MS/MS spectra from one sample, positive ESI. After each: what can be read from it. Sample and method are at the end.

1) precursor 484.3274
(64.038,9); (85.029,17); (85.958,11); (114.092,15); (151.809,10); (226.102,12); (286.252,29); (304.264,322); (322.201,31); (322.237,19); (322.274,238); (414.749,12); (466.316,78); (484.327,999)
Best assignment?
Likely formula C26H45NO7 ([M+H]+, ion C26H46NO7+). Retention 300 s.
Peak assignments: 484.327 = precursor | 466.316 = C26H44NO6+ (loss of H2O) | 322.274 = C20H36NO2+ | 322.237 = C19H32NO3+ | 322.201 = C18H28NO4+ | 304.264 = C20H34NO+ | 114.092 = C6H12NO+ | 85.029 = C4H5O2+

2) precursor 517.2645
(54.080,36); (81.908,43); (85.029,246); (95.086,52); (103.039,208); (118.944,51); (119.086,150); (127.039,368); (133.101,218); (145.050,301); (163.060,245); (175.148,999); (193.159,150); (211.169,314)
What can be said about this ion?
Ion formula C25H41O11+; adduct and structure open. Retention 293 s.
Peak assignments: 211.169 = C13H23O2+ | 193.159 = C13H21O+ | 175.148 = C13H19+ | 163.060 = C6H11O5+ | 145.050 = C6H9O4+ | 133.101 = C10H13+ | 127.039 = C6H7O3+ | 119.086 = C9H11+ | 103.039 = C4H7O3+ | 95.086 = C7H11+ | 85.029 = C4H5O2+

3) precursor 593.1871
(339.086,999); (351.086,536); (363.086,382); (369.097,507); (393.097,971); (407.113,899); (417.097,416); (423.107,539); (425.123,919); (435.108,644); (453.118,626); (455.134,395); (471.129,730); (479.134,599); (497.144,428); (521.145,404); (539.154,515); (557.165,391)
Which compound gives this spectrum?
Likely formula C28H32O14 ([M+H]+, ion C28H33O14+). Class: Flavonoids. Retention 294 s.
Peak assignments: 557.165 = C28H29O12+ (loss of 2 H2O) | 539.154 = C28H27O11+ (loss of 3 H2O) | 521.145 = C28H25O10+ (loss of H8O4) | 497.144 = C26H25O10+ (loss of C2H8O4) | 479.134 = C26H23O9+ | 471.129 = C24H23O10+ | 455.134 = C24H23O9+ | 425.123 = C23H21O8+ | 369.097 = C20H17O7+ | 351.086 = C20H15O6+ | 339.086 = C19H15O6+

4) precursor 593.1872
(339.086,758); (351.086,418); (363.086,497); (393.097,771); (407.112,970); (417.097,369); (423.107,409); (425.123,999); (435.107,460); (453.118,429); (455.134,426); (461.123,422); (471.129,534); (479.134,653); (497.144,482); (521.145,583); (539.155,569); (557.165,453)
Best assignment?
Likely formula C28H32O14 ([M+H]+, ion C28H33O14+). Retention 295 s.
Peak assignments: 557.165 = C28H29O12+ (loss of 2 H2O) | 539.155 = C28H27O11+ (loss of 3 H2O) | 521.145 = C28H25O10+ (loss of H8O4) | 497.144 = C26H25O10+ (loss of C2H8O4) | 479.134 = C26H23O9+ | 471.129 = C24H23O10+ | 461.123 = C26H21O8+ | 455.134 = C24H23O9+ | 425.123 = C23H21O8+ | 351.086 = C20H15O6+ | 339.086 = C19H15O6+

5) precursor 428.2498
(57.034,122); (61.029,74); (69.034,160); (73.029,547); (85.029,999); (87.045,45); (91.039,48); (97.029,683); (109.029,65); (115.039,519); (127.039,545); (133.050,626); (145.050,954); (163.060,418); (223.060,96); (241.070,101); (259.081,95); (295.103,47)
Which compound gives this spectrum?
Likely formula C18H34O10 ([M+NH4]+, ion C18H38NO10+). Retention 291 s.
Peak assignments: 223.060 = C11H11O5+ | 163.060 = C6H11O5+ | 145.050 = C6H9O4+ | 133.050 = C5H9O4+ | 127.039 = C6H7O3+ | 115.039 = C5H7O3+ | 109.029 = C6H5O2+ | 97.029 = C5H5O2+ | 91.039 = C3H7O3+ | 87.045 = C4H7O2+ | 85.029 = C4H5O2+ | 73.029 = C3H5O2+ | 69.034 = C4H5O+ | 61.029 = C2H5O2+ | 57.034 = C3H5O+

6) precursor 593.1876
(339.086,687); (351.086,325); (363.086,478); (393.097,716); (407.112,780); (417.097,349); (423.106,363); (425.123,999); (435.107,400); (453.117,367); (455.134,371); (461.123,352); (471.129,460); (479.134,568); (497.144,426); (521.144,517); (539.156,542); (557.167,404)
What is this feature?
Likely formula C28H32O14 ([M+H]+, ion C28H33O14+). Class: Flavonoids. Retention 296 s.
Peak assignments: 557.167 = C28H29O12+ (loss of 2 H2O) | 539.156 = C28H27O11+ (loss of 3 H2O) | 521.144 = C28H25O10+ (loss of H8O4) | 497.144 = C26H25O10+ (loss of C2H8O4) | 479.134 = C26H23O9+ | 471.129 = C24H23O10+ | 461.123 = C26H21O8+ | 455.134 = C24H23O9+ | 425.123 = C23H21O8+ | 351.086 = C20H15O6+ | 339.086 = C19H15O6+

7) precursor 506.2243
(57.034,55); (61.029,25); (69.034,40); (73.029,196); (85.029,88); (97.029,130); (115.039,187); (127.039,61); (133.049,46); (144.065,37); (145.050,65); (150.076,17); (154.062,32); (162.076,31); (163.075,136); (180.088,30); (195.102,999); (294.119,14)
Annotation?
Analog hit: Gaultherin | COC(=O)c1ccccc1OC1OC(COC2OCC(O)C(O)C2O)C(O)C(O)C1O | [M+NH4]+ | delta +42.0470 | +C3H6. Likely C22H32O12, observed as [M+NH4]+. The link is tentative. Retention 289 s.
Peak assignments: 195.102 = C11H15O3+ | 163.075 = C10H11O2+ | 145.050 = C6H9O4+ | 133.049 = C5H9O4+ | 127.039 = C6H7O3+ | 115.039 = C5H7O3+ | 97.029 = C5H5O2+ | 85.029 = C4H5O2+ | 73.029 = C3H5O2+ | 69.034 = C4H5O+ | 61.029 = C2H5O2+ | 57.034 = C3H5O+

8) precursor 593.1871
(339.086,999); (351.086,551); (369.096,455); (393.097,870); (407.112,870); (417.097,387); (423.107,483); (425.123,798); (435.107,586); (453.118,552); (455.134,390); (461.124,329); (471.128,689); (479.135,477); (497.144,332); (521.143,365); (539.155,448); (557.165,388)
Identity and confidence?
Likely formula C28H32O14 ([M+H]+, ion C28H33O14+). Class: Flavonoids. Retention 293 s.
Peak assignments: 557.165 = C28H29O12+ (loss of 2 H2O) | 539.155 = C28H27O11+ (loss of 3 H2O) | 521.143 = C28H25O10+ (loss of H8O4) | 497.144 = C26H25O10+ (loss of C2H8O4) | 479.135 = C26H23O9+ | 471.128 = C24H23O10+ | 461.124 = C26H21O8+ | 455.134 = C24H23O9+ | 425.123 = C23H21O8+ | 369.096 = C20H17O7+ | 351.086 = C20H15O6+ | 339.086 = C19H15O6+

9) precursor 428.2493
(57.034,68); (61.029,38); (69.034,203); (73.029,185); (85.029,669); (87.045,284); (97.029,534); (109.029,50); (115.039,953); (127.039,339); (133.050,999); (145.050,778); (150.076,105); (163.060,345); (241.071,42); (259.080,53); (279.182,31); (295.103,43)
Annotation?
Likely formula C18H34O10 ([M+NH4]+, ion C18H38NO10+). Class: Fatty Acyls. Retention 292 s.
Peak assignments: 163.060 = C6H11O5+ | 150.076 = C5H12NO4+ | 145.050 = C6H9O4+ | 133.050 = C5H9O4+ | 127.039 = C6H7O3+ | 115.039 = C5H7O3+ | 109.029 = C6H5O2+ | 97.029 = C5H5O2+ | 87.045 = C4H7O2+ | 85.029 = C4H5O2+ | 73.029 = C3H5O2+ | 69.034 = C4H5O+ | 57.034 = C3H5O+

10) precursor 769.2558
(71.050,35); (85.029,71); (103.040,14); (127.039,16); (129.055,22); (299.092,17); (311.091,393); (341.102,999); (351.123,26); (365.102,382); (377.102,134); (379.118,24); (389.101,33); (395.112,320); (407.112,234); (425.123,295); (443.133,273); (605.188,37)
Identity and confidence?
Likely formula C35H44O19 ([M+H]+, ion C35H45O19+). Class: Flavonoids. Retention 298 s.
Chance of each structure for C35H44O19 [M+H]+: 6% COc1ccc(-c2cc(=O)c3c(O)c(C4OC(CO)C(O)C(O)C4OC4OC(CO)C(O)C(O)C4OC4OC(C)C(O)C(O)C4O)c(OC)cc3o2)cc1 (in silico) | 6% COc1ccc(-c2cc(=O)c3c(O)c(C4OC(CO)C(O)C(OC5OC(CO)C(O)C(O)C5O)C4OC4OC(C)C(O)C(O)C4O)c(OC)cc3o2)cc1 (in silico) | 88% something else
Peak assignments: 443.133 = C23H23O9+ | 425.123 = C23H21O8+ | 407.112 = C23H19O7+ | 395.112 = C22H19O7+ | 377.102 = C22H17O6+ | 365.102 = C21H17O6+ | 341.102 = C19H17O6+ | 311.091 = C18H15O5+ | 85.029 = C4H5O2+

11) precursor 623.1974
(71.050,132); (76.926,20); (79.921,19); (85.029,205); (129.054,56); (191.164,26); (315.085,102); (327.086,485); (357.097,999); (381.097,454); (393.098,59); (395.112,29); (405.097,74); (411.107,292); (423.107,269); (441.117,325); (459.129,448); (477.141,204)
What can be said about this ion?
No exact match. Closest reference: embinin, COc1ccc(-c2cc(=O)c3c(O)c(C4OC(CO)C(O)C(O)C4OC4OC(C)C(O)C(O)C4O)c(OC)cc3o2)cc1 ([M+H]+ 607.2021), shifted by +15.9949 (+O). Likely C29H34O15, observed as [M+H]+. Suggests an extra oxygen (hydroxylated or oxidized form). Retention 292 s.
Peak assignments: 459.129 = C23H23O10+ | 441.117 = C23H21O9+ | 411.107 = C22H19O8+ | 395.112 = C22H19O7+ | 381.097 = C21H17O7+ | 357.097 = C19H17O7+ | 327.086 = C18H15O6+ | 129.054 = C6H9O3+ | 85.029 = C4H5O2+ | 71.050 = C4H7O+

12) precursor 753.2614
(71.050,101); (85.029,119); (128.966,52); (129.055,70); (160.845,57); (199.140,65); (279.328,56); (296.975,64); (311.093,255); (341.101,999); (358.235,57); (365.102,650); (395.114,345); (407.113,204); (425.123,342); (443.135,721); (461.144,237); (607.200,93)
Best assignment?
Likely formula C35H44O18 ([M+H]+, ion C35H45O18+). Retention 289 s.
Peak assignments: 607.200 = C29H35O14+ | 461.144 = C23H25O10+ | 443.135 = C23H23O9+ | 425.123 = C23H21O8+ | 407.113 = C23H19O7+ | 395.114 = C22H19O7+ | 365.102 = C21H17O6+ | 341.101 = C19H17O6+ | 311.093 = C18H15O5+ | 129.055 = C6H9O3+ | 85.029 = C4H5O2+ | 71.050 = C4H7O+

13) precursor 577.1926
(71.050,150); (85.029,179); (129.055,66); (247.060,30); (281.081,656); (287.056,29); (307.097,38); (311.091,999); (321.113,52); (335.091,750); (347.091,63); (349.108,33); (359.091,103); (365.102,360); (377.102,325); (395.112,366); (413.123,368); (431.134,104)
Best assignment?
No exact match. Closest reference: embinin, COc1ccc(-c2cc(=O)c3c(O)c(C4OC(CO)C(O)C(O)C4OC4OC(C)C(O)C(O)C4O)c(OC)cc3o2)cc1 ([M+H]+ 607.2021), shifted by -30.0106 (-CH2O). Likely C28H32O13, observed as [M+H]+. Retention 299 s.
Peak assignments: 413.123 = C22H21O8+ | 395.112 = C22H19O7+ | 365.102 = C21H17O6+ | 349.108 = C21H17O5+ | 335.091 = C20H15O5+ | 321.113 = C20H17O4+ | 311.091 = C18H15O5+ | 307.097 = C19H15O4+ | 281.081 = C17H13O4+ | 129.055 = C6H9O3+ | 85.029 = C4H5O2+ | 71.050 = C4H7O+

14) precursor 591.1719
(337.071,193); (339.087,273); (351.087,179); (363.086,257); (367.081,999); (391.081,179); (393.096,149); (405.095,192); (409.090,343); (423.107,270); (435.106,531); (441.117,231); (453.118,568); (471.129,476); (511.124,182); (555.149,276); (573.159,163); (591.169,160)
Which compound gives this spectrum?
Likely formula C28H30O14 ([M+H]+, ion C28H31O14+). Class: Flavonoids. Retention 288 s.
Peak assignments: 591.169 = precursor | 573.159 = C28H29O13+ (loss of H2O) | 555.149 = C28H27O12+ (loss of 2 H2O) | 511.124 = C26H23O11+ (loss of C2H8O3) | 471.129 = C24H23O10+ | 453.118 = C24H21O9+ | 441.117 = C23H21O9+ | 423.107 = C23H19O8+ | 409.090 = C22H17O8+ | 393.096 = C22H17O7+ | 367.081 = C20H15O7+ | 363.086 = C21H15O6+ | 351.087 = C20H15O6+ | 339.087 = C19H15O6+ | 337.071 = C19H13O6+

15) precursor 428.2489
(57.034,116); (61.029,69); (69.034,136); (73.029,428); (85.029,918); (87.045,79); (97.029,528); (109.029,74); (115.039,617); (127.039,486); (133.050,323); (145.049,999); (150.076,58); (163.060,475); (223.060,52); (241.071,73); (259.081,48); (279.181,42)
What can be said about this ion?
Likely formula C18H34O10 ([M+NH4]+, ion C18H38NO10+). Class: Fatty Acyls. Retention 295 s.
Peak assignments: 279.181 = C13H27O6+ | 223.060 = C11H11O5+ | 163.060 = C6H11O5+ | 150.076 = C5H12NO4+ | 145.049 = C6H9O4+ | 133.050 = C5H9O4+ | 127.039 = C6H7O3+ | 115.039 = C5H7O3+ | 109.029 = C6H5O2+ | 97.029 = C5H5O2+ | 87.045 = C4H7O2+ | 85.029 = C4H5O2+ | 73.029 = C3H5O2+ | 69.034 = C4H5O+ | 61.029 = C2H5O2+ | 57.034 = C3H5O+

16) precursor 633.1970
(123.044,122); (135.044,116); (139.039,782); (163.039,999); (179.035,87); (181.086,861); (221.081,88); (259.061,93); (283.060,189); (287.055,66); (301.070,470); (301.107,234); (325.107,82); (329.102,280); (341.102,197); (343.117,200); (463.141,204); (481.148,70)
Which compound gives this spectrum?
Likely formula C34H32O12 ([M+H]+, ion C34H33O12+). Retention 292 s.
Peak assignments: 481.148 = C26H25O9+ | 463.141 = C26H23O8+ | 343.117 = C19H19O6+ | 341.102 = C19H17O6+ | 329.102 = C18H17O6+ | 325.107 = C19H17O5+ | 301.107 = C17H17O5+ | 301.070 = C16H13O6+ | 287.055 = C15H11O6+ | 283.060 = C16H11O5+ | 259.061 = C14H11O5+ | 221.081 = C12H13O4+ | 181.086 = C10H13O3+ | 179.035 = C9H7O4+ | 163.039 = C9H7O3+ | 139.039 = C7H7O3+ | 135.044 = C8H7O2+ | 123.044 = C7H7O2+

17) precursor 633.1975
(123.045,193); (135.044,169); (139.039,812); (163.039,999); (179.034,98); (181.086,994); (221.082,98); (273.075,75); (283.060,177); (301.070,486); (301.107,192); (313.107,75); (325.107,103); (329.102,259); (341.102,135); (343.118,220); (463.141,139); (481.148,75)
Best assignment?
Likely formula C34H32O12 ([M+H]+, ion C34H33O12+). Retention 295 s.
Peak assignments: 463.141 = C26H23O8+ | 343.118 = C19H19O6+ | 341.102 = C19H17O6+ | 329.102 = C18H17O6+ | 325.107 = C19H17O5+ | 313.107 = C18H17O5+ | 301.107 = C17H17O5+ | 301.070 = C16H13O6+ | 283.060 = C16H11O5+ | 273.075 = C15H13O5+ | 181.086 = C10H13O3+ | 179.034 = C9H7O4+ | 163.039 = C9H7O3+ | 139.039 = C7H7O3+ | 135.044 = C8H7O2+ | 123.045 = C7H7O2+

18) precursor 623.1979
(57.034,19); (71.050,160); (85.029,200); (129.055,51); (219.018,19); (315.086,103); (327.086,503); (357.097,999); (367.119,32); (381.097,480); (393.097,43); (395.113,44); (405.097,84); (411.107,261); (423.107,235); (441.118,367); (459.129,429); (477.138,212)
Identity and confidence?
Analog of embinin (COc1ccc(-c2cc(=O)c3c(O)c(C4OC(CO)C(O)C(O)C4OC4OC(C)C(O)C(O)C4O)c(OC)cc3o2)cc1); mass difference +15.9949, +O. Ion C29H35O15+, neutral C29H34O15. Likely change: an extra oxygen (hydroxylated or oxidized form). Retention 291 s.
Peak assignments: 459.129 = C23H23O10+ | 441.118 = C23H21O9+ | 411.107 = C22H19O8+ | 395.113 = C22H19O7+ | 381.097 = C21H17O7+ | 367.119 = C21H19O6+ | 357.097 = C19H17O7+ | 327.086 = C18H15O6+ | 315.086 = C17H15O6+ | 129.055 = C6H9O3+ | 85.029 = C4H5O2+ | 71.050 = C4H7O+

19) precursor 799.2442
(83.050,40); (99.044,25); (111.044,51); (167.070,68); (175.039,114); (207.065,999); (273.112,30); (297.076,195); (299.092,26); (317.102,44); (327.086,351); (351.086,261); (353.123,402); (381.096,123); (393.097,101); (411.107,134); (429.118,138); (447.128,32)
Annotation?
Likely formula C39H42O18 ([M+H]+, ion C39H43O18+). Class: Flavonoids. Retention 301 s.
Peak assignments: 429.118 = C22H21O9+ | 411.107 = C22H19O8+ | 393.097 = C22H17O7+ | 381.096 = C21H17O7+ | 353.123 = C17H21O8+ | 351.086 = C20H15O6+ | 327.086 = C18H15O6+ | 317.102 = C17H17O6+ | 297.076 = C17H13O5+ | 207.065 = C11H11O4+ | 175.039 = C10H7O3+ | 167.070 = C9H11O3+ | 111.044 = C6H7O2+ | 83.050 = C5H7O+

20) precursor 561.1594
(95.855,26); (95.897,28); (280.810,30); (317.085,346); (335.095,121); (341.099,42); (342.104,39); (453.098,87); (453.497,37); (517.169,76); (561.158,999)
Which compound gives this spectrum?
Likely formula C25H30O13 ([M+Na]+, ion C25H30NaO13+). Retention 291 s.
Chance of each structure for C25H30O13 [M+Na]+: 15% O=C(OCc1ccccc1)c1c(O)cccc1OC1OC(COC2OCC(O)C(O)C2O)C(O)C(O)C1O (in silico) | 8% O=C(OCc1ccccc1)c1c(O)cccc1OC1OC(COC2OCC(O)(CO)C2O)C(O)C(O)C1O | 77% something else
Peak assignments: 561.158 = precursor | 517.169 = C24H30NaO11+ (loss of CO2) | 341.099 = C17H18NaO6+ | 335.095 = C11H20NaO10+ | 317.085 = C11H18NaO9+

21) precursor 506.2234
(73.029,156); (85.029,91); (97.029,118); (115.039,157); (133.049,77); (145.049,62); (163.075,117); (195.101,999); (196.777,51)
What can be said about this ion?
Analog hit: Gaultherin | COC(=O)c1ccccc1OC1OC(COC2OCC(O)C(O)C2O)C(O)C(O)C1O | [M+NH4]+ | delta +42.0470 | +C3H6. That gives C22H32O12 ([M+NH4]+). The scaffold is a hypothesis. Retention 297 s.
Peak assignments: 195.101 = C11H15O3+ | 163.075 = C10H11O2+ | 145.049 = C6H9O4+ | 133.049 = C5H9O4+ | 115.039 = C5H7O3+ | 97.029 = C5H5O2+ | 85.029 = C4H5O2+ | 73.029 = C3H5O2+

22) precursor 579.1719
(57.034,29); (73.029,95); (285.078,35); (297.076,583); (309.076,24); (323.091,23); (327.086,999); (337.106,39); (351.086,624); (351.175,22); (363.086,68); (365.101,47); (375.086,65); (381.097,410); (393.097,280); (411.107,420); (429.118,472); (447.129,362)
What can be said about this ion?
Likely formula C27H30O14 ([M+H]+, ion C27H31O14+). Class: Flavonoids. Retention 301 s.
Peak assignments: 447.129 = C22H23O10+ | 429.118 = C22H21O9+ | 411.107 = C22H19O8+ | 381.097 = C21H17O7+ | 365.101 = C21H17O6+ | 351.086 = C20H15O6+ | 327.086 = C18H15O6+ | 297.076 = C17H13O5+ | 73.029 = C3H5O2+

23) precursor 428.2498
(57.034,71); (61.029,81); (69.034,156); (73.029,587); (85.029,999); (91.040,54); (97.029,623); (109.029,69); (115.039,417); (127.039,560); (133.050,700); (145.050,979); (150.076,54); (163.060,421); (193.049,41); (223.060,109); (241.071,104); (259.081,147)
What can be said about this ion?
Likely formula C18H34O10 ([M+NH4]+, ion C18H38NO10+). Class: Fatty Acyls. Retention 290 s.
Peak assignments: 223.060 = C11H11O5+ | 193.049 = C10H9O4+ | 163.060 = C6H11O5+ | 150.076 = C5H12NO4+ | 145.050 = C6H9O4+ | 133.050 = C5H9O4+ | 127.039 = C6H7O3+ | 115.039 = C5H7O3+ | 109.029 = C6H5O2+ | 97.029 = C5H5O2+ | 91.040 = C3H7O3+ | 85.029 = C4H5O2+ | 73.029 = C3H5O2+ | 69.034 = C4H5O+ | 61.029 = C2H5O2+ | 57.034 = C3H5O+

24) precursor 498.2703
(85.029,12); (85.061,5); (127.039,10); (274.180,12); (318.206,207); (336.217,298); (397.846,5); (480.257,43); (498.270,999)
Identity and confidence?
Ion formula C25H40NO9+; adduct and structure open. Retention 298 s.
Peak assignments: 498.270 = precursor | 336.217 = C19H30NO4+ | 318.206 = C19H28NO3+ | 274.180 = C17H24NO2+ | 85.029 = C4H5O2+

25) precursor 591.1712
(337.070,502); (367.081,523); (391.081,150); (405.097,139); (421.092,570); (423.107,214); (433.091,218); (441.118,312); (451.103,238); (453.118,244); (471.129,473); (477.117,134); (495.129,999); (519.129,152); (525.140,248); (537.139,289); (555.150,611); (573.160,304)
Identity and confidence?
Likely formula C28H30O14 ([M+H]+, ion C28H31O14+). Class: Flavonoids. Retention 303 s.
Peak assignments: 573.160 = C28H29O13+ (loss of H2O) | 555.150 = C28H27O12+ (loss of 2 H2O) | 537.139 = C28H25O11+ (loss of 3 H2O) | 525.140 = C27H25O11+ (loss of CH6O3) | 519.129 = C28H23O10+ (loss of H8O4) | 495.129 = C26H23O10+ (loss of C2H8O4) | 477.117 = C26H21O9+ | 471.129 = C24H23O10+ | 453.118 = C24H21O9+ | 441.118 = C23H21O9+ | 423.107 = C23H19O8+ | 367.081 = C20H15O7+ | 337.070 = C19H13O6+

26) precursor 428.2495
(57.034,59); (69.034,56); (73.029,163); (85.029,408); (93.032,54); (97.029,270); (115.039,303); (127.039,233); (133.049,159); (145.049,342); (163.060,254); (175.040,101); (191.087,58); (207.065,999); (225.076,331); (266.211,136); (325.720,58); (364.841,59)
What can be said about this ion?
Likely formula C18H34O10 ([M+NH4]+, ion C18H38NO10+). Class: Fatty Acyls. Retention 298 s.
Chance of each structure for C18H34O10 [M+NH4]+: 18% CCCCCCCOC1OC(COC2OCC(O)C(O)C2O)C(O)C(O)C1O (in silico) | 8% CCCCCC(C)OC1OC(COC2OCC(O)C(O)C2O)C(O)C(O)C1O | 74% something else
Peak assignments: 266.211 = C16H28NO2+ | 225.076 = C11H13O5+ | 207.065 = C11H11O4+ | 175.040 = C10H7O3+ | 163.060 = C6H11O5+ | 145.049 = C6H9O4+ | 133.049 = C5H9O4+ | 127.039 = C6H7O3+ | 115.039 = C5H7O3+ | 97.029 = C5H5O2+ | 85.029 = C4H5O2+ | 73.029 = C3H5O2+ | 69.034 = C4H5O+ | 57.034 = C3H5O+

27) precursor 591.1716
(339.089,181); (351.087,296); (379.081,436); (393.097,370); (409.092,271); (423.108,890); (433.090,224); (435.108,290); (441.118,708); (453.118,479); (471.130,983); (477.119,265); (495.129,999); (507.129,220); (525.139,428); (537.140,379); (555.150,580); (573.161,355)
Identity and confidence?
Likely formula C28H30O14 ([M+H]+, ion C28H31O14+). Class: Flavonoids. Retention 298 s.
Peak assignments: 573.161 = C28H29O13+ (loss of H2O) | 555.150 = C28H27O12+ (loss of 2 H2O) | 537.140 = C28H25O11+ (loss of 3 H2O) | 525.139 = C27H25O11+ (loss of CH6O3) | 507.129 = C27H23O10+ (loss of CH8O4) | 495.129 = C26H23O10+ (loss of C2H8O4) | 477.119 = C26H21O9+ | 471.130 = C24H23O10+ | 453.118 = C24H21O9+ | 441.118 = C23H21O9+ | 423.108 = C23H19O8+ | 409.092 = C22H17O8+ | 393.097 = C22H17O7+ | 379.081 = C21H15O7+ | 351.087 = C20H15O6+

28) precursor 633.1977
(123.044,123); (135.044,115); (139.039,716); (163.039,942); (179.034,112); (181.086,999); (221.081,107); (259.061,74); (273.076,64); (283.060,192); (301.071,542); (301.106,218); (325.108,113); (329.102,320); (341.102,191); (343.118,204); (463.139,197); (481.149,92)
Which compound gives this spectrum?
Likely formula C34H32O12 ([M+H]+, ion C34H33O12+). Retention 294 s.
Peak assignments: 481.149 = C26H25O9+ | 463.139 = C26H23O8+ | 343.118 = C19H19O6+ | 341.102 = C19H17O6+ | 329.102 = C18H17O6+ | 325.108 = C19H17O5+ | 301.106 = C17H17O5+ | 301.071 = C16H13O6+ | 283.060 = C16H11O5+ | 273.076 = C15H13O5+ | 259.061 = C14H11O5+ | 221.081 = C12H13O4+ | 181.086 = C10H13O3+ | 179.034 = C9H7O4+ | 163.039 = C9H7O3+ | 139.039 = C7H7O3+ | 135.044 = C8H7O2+ | 123.044 = C7H7O2+

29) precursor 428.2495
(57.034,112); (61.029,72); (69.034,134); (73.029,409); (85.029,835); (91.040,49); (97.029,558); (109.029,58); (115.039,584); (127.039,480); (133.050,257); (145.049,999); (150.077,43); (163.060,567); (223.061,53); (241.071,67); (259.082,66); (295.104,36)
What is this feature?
Likely formula C18H34O10 ([M+NH4]+, ion C18H38NO10+). Class: Fatty Acyls. Retention 297 s.
Peak assignments: 223.061 = C11H11O5+ | 163.060 = C6H11O5+ | 150.077 = C5H12NO4+ | 145.049 = C6H9O4+ | 133.050 = C5H9O4+ | 127.039 = C6H7O3+ | 115.039 = C5H7O3+ | 109.029 = C6H5O2+ | 97.029 = C5H5O2+ | 91.040 = C3H7O3+ | 85.029 = C4H5O2+ | 73.029 = C3H5O2+ | 69.034 = C4H5O+ | 61.029 = C2H5O2+ | 57.034 = C3H5O+

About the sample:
Organism: Anthurium andraeanum
MS platform: Orbitrap Fusion
This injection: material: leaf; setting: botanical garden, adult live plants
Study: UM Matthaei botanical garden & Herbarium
Tags: Plant peptides
Repository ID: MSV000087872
